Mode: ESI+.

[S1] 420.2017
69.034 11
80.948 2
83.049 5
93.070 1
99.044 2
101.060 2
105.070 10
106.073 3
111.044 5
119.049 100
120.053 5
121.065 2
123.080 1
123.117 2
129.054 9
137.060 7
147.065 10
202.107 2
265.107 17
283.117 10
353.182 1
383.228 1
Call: C22H30NO7+; most likely C22H26O7 as [M+NH4]+. No structure assigned. Likely class: Benzene and substituted derivatives. RT 3.5 min.
Peak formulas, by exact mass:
  69.034 C4H5O+
  83.049 C5H7O+
  105.070 C8H9+
  111.044 C6H7O2+
  119.049 C8H7O+
  129.054 C6H9O3+
  137.060 C8H9O2+
  147.065 C6H11O4+
  265.107 C14H17O5+
  283.117 C14H19O6+

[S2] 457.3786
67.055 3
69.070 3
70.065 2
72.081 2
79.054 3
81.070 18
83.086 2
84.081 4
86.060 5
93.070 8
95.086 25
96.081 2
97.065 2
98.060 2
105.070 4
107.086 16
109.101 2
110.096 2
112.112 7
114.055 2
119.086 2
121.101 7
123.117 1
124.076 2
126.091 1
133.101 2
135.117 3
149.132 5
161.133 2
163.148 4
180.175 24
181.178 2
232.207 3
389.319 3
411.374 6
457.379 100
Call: C29H49N2O2+; most likely C29H48N2O2 as [M+H]+. No structure assigned. RT 3.5 min.
Peak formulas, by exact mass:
  67.055 C5H7+
  69.070 C5H9+
  70.065 C4H8N+
  72.081 C4H10N+
  79.054 C6H7+
  81.070 C6H9+
  83.086 C6H11+
  84.081 C5H10N+
  86.060 C4H8NO+
  93.070 C7H9+
  95.086 C7H11+
  96.081 C6H10N+
  97.065 C6H9O+
  98.060 C5H8NO+
  105.070 C8H9+
  107.086 C8H11+
  109.101 C8H13+
  110.096 C7H12N+
  112.112 C7H14N+
  114.055 C5H8NO2+
  119.086 C9H11+
  121.101 C9H13+
  123.117 C9H15+
  124.076 C7H10NO+
  126.091 C7H12NO+
  133.101 C10H13+
  135.117 C10H15+
  149.132 C11H17+
  161.133 C12H17+
  163.148 C12H19+
  180.175 C12H22N+
  232.207 C16H26N+
  389.319 C24H41N2O2+
  411.374 C28H47N2+
  457.379 C29H49N2O2+ (precursor)

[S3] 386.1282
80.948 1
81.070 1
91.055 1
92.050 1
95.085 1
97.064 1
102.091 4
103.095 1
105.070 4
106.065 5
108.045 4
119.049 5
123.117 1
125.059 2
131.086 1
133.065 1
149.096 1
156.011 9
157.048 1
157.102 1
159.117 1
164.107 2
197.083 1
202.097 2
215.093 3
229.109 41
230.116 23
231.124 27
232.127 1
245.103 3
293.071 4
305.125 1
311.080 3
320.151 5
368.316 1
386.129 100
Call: C18H20N5O3S+; most likely C18H19N5O3S as [M+H]+. No structure assigned. RT 3.6 min.
Ranked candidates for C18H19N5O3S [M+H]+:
  COc1cc(NS(=O)(=O)c2ccc(N)cc2)nc(N(C)c2ccccc2)n1 (in silico): 0.10
  other: 0.90
Peak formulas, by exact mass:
  102.091 C5H12NO+
  105.070 C8H9+
  106.065 C7H8N+
  108.045 C6H6NO+
  119.049 C8H7O+
  156.011 C6H6NO2S+
  164.107 C10H14NO+
  202.097 C11H12N3O+
  215.093 C11H11N4O+
  229.109 C12H13N4O+
  230.116 C12H14N4O+•
  231.124 C12H15N4O+
  245.103 C12H13N4O2+
  293.071 C12H13N4O3S+
  320.151 C18H18N5O+
  386.129 C18H20N5O3S+ (precursor)

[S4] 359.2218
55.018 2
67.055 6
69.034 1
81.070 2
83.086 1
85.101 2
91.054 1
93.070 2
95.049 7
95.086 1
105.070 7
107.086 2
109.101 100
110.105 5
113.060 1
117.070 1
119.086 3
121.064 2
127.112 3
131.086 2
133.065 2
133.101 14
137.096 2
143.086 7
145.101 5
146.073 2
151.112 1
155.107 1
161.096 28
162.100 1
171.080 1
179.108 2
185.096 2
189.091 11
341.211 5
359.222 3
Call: Composition C22H31O4+; not identified further. RT 3.6 min.
Peak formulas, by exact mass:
  67.055 C5H7+
  95.049 C6H7O+
  105.070 C8H9+
  109.101 C8H13+
  133.101 C10H13+
  143.086 C11H11+
  145.101 C11H13+
  161.096 C11H13O+
  189.091 C12H13O2+
  341.211 C22H29O3+
  359.222 C22H31O4+ (precursor)

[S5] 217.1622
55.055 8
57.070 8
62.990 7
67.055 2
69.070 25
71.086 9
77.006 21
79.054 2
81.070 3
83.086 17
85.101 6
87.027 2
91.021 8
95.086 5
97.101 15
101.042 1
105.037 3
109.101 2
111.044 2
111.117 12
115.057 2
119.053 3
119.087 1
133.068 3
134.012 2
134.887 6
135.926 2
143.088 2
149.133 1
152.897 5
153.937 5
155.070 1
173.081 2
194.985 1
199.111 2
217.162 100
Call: C12H25OS+; most likely C12H24OS as [M+H]+. No structure assigned. RT 3.6 min.
Ranked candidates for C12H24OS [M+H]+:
  CCCCCCCCCCCC=S=O (in silico): 0.10
  other: 0.90
Peak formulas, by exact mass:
  55.055 C4H7+
  57.070 C4H9+
  62.990 CH3OS+
  67.055 C5H7+
  69.070 C5H9+
  71.086 C5H11+
  77.006 C2H5OS+
  79.054 C6H7+
  81.070 C6H9+
  83.086 C6H11+
  85.101 C6H13+
  87.027 C4H7S+
  91.021 C3H7OS+
  95.086 C7H11+
  97.101 C7H13+
  101.042 C5H9S+
  105.037 C4H9OS+
  109.101 C8H13+
  111.117 C8H15+
  115.057 C6H11S+
  119.053 C5H11OS+
  133.068 C6H13OS+
  149.133 C11H17+
  217.162 C12H25OS+ (precursor)

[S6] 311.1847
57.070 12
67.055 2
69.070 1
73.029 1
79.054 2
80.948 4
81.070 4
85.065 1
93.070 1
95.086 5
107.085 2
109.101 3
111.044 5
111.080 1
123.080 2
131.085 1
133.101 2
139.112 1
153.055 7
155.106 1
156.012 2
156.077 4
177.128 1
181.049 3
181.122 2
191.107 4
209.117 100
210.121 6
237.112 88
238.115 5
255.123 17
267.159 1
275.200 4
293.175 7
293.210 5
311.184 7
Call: Composition C17H27O5+; not identified further. RT 3.6 min.
Peak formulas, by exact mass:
  57.070 C4H9+
  95.086 C7H11+
  111.044 C6H7O2+
  153.055 C8H9O3+
  191.107 C12H15O2+
  209.117 C12H17O3+
  237.112 C13H17O4+
  255.123 C13H19O5+
  293.175 C17H25O4+
  311.184 C17H27O5+ (precursor)

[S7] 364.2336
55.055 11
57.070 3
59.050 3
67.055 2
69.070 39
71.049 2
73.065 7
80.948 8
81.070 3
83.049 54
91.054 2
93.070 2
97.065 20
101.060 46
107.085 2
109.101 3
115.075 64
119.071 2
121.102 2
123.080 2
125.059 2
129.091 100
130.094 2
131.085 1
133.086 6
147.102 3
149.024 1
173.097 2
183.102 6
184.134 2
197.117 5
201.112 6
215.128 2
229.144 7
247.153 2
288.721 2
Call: C17H34NO7+; most likely C17H30O7 as [M+NH4]+. No structure assigned. RT 3.7 min.
Peak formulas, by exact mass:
  55.055 C4H7+
  69.070 C5H9+
  73.065 C4H9O+
  83.049 C5H7O+
  97.065 C6H9O+
  101.060 C5H9O2+
  115.075 C6H11O2+
  129.091 C7H13O2+
  133.086 C6H13O3+
  183.102 C10H15O3+
  197.117 C11H17O3+
  201.112 C10H17O4+
  229.144 C12H21O4+

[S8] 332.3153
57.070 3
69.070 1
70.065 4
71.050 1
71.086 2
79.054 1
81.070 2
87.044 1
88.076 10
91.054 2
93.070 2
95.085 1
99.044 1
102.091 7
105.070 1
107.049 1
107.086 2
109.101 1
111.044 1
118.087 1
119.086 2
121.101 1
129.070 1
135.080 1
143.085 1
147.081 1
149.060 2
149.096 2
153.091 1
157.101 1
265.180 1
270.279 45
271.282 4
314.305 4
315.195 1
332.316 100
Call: Composition C19H42NO3+; not identified further. RT 3.7 min.
Peak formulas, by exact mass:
  57.070 C4H9+
  71.086 C5H11+
  81.070 C6H9+
  93.070 C7H9+
  107.086 C8H11+
  270.279 C17H36NO+
  314.305 C19H40NO2+
  332.316 C19H42NO3+ (precursor)

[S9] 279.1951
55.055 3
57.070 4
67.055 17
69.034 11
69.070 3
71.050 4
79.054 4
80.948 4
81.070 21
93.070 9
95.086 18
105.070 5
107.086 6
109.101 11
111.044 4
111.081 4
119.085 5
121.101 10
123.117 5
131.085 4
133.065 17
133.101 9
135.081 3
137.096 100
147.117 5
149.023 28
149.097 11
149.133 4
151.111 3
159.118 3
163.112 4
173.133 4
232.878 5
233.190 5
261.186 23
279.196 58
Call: Composition C17H27O3+; not identified further. RT 3.8 min.
Peak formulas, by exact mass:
  57.070 C4H9+
  67.055 C5H7+
  69.034 C4H5O+
  79.054 C6H7+
  81.070 C6H9+
  93.070 C7H9+
  95.086 C7H11+
  105.070 C8H9+
  107.086 C8H11+
  109.101 C8H13+
  111.081 C7H11O+
  119.085 C9H11+
  121.101 C9H13+
  123.117 C9H15+
  131.085 C10H11+
  133.065 C9H9O+
  133.101 C10H13+
  137.096 C9H13O+
  147.117 C11H15+
  149.097 C10H13O+
  149.133 C11H17+
  173.133 C13H17+
  233.190 C16H25O+
  261.186 C17H25O2+
  279.196 C17H27O3+ (precursor)

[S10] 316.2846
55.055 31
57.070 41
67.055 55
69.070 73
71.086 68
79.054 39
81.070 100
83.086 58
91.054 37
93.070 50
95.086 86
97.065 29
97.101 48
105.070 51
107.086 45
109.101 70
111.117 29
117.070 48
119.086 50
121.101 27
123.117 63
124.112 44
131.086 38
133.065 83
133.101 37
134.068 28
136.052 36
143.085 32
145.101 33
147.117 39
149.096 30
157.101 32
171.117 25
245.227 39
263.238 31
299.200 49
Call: Best ion formula, uncertain: C18H38NO3+. RT 3.8 min.
Peak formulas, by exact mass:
  55.055 C4H7+
  57.070 C4H9+
  67.055 C5H7+
  69.070 C5H9+
  71.086 C5H11+
  79.054 C6H7+
  81.070 C6H9+
  83.086 C6H11+
  91.054 C7H7+
  93.070 C7H9+
  95.086 C7H11+
  97.065 C6H9O+
  97.101 C7H13+
  105.070 C8H9+
  107.086 C8H11+
  109.101 C8H13+
  111.117 C8H15+
  117.070 C9H9+
  119.086 C9H11+
  121.101 C9H13+
  123.117 C9H15+
  124.112 C8H14N+
  131.086 C10H11+
  133.101 C10H13+
  145.101 C11H13+
  147.117 C11H15+
  149.096 C10H13O+
  245.227 C18H29+
  263.238 C18H31O+

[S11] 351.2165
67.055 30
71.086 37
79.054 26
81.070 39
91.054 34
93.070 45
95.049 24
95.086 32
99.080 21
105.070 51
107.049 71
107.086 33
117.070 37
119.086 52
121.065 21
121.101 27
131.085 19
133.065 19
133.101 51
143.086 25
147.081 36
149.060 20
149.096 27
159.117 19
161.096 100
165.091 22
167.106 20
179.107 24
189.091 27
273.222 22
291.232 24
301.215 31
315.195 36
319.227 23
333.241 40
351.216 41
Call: Composition C20H31O5+; not identified further. RT 3.8 min.
Peak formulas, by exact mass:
  67.055 C5H7+
  71.086 C5H11+
  79.054 C6H7+
  81.070 C6H9+
  91.054 C7H7+
  93.070 C7H9+
  95.049 C6H7O+
  95.086 C7H11+
  99.080 C6H11O+
  105.070 C8H9+
  107.049 C7H7O+
  107.086 C8H11+
  117.070 C9H9+
  119.086 C9H11+
  121.065 C8H9O+
  121.101 C9H13+
  131.085 C10H11+
  133.065 C9H9O+
  133.101 C10H13+
  143.086 C11H11+
  147.081 C10H11O+
  149.060 C9H9O2+
  149.096 C10H13O+
  159.117 C12H15+
  161.096 C11H13O+
  165.091 C10H13O2+
  167.106 C10H15O2+
  179.107 C11H15O2+
  189.091 C12H13O2+
  273.222 C19H29O+
  315.195 C20H27O3+
  351.216 C20H31O5+ (precursor)

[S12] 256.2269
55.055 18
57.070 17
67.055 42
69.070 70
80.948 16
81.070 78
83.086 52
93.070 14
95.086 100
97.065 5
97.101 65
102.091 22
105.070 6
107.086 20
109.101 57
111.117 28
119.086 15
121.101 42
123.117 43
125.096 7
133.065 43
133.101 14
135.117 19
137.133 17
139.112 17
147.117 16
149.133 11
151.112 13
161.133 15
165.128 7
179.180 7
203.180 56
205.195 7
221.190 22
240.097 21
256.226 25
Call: Composition C15H30NO2+; not identified further. RT 3.8 min.
Peak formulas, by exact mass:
  55.055 C4H7+
  57.070 C4H9+
  67.055 C5H7+
  69.070 C5H9+
  81.070 C6H9+
  83.086 C6H11+
  93.070 C7H9+
  95.086 C7H11+
  97.065 C6H9O+
  97.101 C7H13+
  105.070 C8H9+
  107.086 C8H11+
  109.101 C8H13+
  111.117 C8H15+
  119.086 C9H11+
  121.101 C9H13+
  123.117 C9H15+
  125.096 C8H13O+
  133.101 C10H13+
  135.117 C10H15+
  137.133 C10H17+
  139.112 C9H15O+
  161.133 C12H17+
  179.180 C13H23+
  203.180 C15H23+
  221.190 C15H25O+
  256.226 C15H30NO2+ (precursor)

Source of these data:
Source given for the study: environmental samples
Instrument: Q Exactive
Preparation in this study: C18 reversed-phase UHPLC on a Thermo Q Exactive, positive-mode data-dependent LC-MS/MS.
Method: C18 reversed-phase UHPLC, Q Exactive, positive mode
Dataset: EMP 500 Metabolomics
Repository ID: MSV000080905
